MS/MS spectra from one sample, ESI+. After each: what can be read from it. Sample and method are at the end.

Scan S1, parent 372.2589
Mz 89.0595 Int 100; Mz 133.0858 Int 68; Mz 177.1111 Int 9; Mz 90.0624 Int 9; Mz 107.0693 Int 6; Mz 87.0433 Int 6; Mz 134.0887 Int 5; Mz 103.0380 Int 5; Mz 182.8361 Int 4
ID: Likely formula C16H34O8 ([M+NH4]+, ion C16H38NO8+). Likely class: Organooxygen compounds. Estimated probability 0.97. Eluted at 1.9 min.
Peak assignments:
87.0433 C4H7O2+
89.0595 C4H9O2+
103.0380 C4H7O3+
107.0693 C4H11O3+
133.0858 C6H13O3+
177.1111 C8H17O4+
Chance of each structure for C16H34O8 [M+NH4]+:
CCOCCOCCOCCOCCOCCOCCOCCO, p=0.30
something else, p=0.70

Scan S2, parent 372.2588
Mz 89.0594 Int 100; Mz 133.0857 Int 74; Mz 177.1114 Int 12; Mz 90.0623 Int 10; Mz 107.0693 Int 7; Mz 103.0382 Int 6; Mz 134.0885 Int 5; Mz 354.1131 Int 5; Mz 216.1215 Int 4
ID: Likely formula C16H34O8 ([M+NH4]+, ion C16H38NO8+). Likely class: Organooxygen compounds. Estimated probability 0.98. Eluted at 1.9 min.
Peak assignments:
89.0594 C4H9O2+
103.0382 C4H7O3+
107.0693 C4H11O3+
133.0857 C6H13O3+
177.1114 C8H17O4+
Chance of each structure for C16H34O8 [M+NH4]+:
CCOCCOCCOCCOCCOCCOCCOCCO, p=0.30
something else, p=0.70

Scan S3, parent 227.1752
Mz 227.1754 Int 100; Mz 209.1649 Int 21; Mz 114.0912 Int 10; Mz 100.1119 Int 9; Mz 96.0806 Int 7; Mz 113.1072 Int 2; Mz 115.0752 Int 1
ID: The ion is C12H23N2O2+. Estimated probability 0.99. Eluted at 2.0 min.
Peak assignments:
96.0806 C6H10N+
100.1119 C6H14N+
113.1072 C6H13N2+
114.0912 C6H12NO+
115.0752 C6H11O2+
209.1649 C12H21N2O+ loss of H2O
227.1754 C12H23N2O2+ (precursor)

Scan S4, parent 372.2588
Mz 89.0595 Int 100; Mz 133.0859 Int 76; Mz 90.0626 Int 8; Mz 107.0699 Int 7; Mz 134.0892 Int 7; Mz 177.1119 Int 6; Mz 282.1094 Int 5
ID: Likely formula C16H34O8 ([M+NH4]+, ion C16H38NO8+). Likely class: Organooxygen compounds. Estimated probability 0.98. Eluted at 2.0 min.
Peak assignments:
89.0595 C4H9O2+
107.0699 C4H11O3+
133.0859 C6H13O3+
177.1119 C8H17O4+
Chance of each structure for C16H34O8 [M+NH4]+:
CCOCCOCCOCCOCCOCCOCCOCCO, p=0.30
something else, p=0.70

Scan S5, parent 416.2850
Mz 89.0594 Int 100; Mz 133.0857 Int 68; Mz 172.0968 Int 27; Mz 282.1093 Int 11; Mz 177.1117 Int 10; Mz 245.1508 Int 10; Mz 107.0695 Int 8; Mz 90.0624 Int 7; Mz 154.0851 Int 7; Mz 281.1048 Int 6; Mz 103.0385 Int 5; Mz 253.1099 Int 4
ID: The ion is C18H42NO9+. Likely class: Organooxygen compounds. Estimated probability 0.97. Eluted at 2.0 min.
Peak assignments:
89.0594 C4H9O2+
103.0385 C4H7O3+
107.0695 C4H11O3+
133.0857 C6H13O3+
154.0851 C8H12NO2+
172.0968 C8H14NO3+
177.1117 C8H17O4+

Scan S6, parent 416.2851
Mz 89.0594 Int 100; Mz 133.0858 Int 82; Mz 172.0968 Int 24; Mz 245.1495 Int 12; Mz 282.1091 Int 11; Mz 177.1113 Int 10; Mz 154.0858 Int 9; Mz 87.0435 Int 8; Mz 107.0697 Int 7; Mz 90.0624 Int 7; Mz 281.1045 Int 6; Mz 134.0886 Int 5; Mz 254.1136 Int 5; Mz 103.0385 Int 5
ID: The ion is C18H42NO9+. Likely class: Organooxygen compounds. Estimated probability 0.97. Eluted at 2.1 min.
Peak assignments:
87.0435 C4H7O2+
89.0594 C4H9O2+
103.0385 C4H7O3+
107.0697 C4H11O3+
133.0858 C6H13O3+
154.0858 C8H12NO2+
172.0968 C8H14NO3+
177.1113 C8H17O4+

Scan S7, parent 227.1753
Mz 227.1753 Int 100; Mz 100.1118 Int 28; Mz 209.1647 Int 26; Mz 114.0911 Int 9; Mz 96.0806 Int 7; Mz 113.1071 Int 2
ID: The ion is C12H23N2O2+. Estimated probability 0.99. Eluted at 2.1 min.
Peak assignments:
96.0806 C6H10N+
100.1118 C6H14N+
113.1071 C6H13N2+
114.0911 C6H12NO+
209.1647 C12H21N2O+ loss of H2O
227.1753 C12H23N2O2+ (precursor)

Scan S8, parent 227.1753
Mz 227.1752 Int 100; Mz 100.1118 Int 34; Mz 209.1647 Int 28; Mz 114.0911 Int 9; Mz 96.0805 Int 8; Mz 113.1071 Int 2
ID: The ion is C12H23N2O2+. Estimated probability 0.99. Eluted at 2.1 min.
Peak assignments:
96.0805 C6H10N+
100.1118 C6H14N+
113.1071 C6H13N2+
114.0911 C6H12NO+
209.1647 C12H21N2O+ loss of H2O
227.1752 C12H23N2O2+ (precursor)

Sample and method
Source given for the study: environmental samples
MS platform: Q Exactive
Preparation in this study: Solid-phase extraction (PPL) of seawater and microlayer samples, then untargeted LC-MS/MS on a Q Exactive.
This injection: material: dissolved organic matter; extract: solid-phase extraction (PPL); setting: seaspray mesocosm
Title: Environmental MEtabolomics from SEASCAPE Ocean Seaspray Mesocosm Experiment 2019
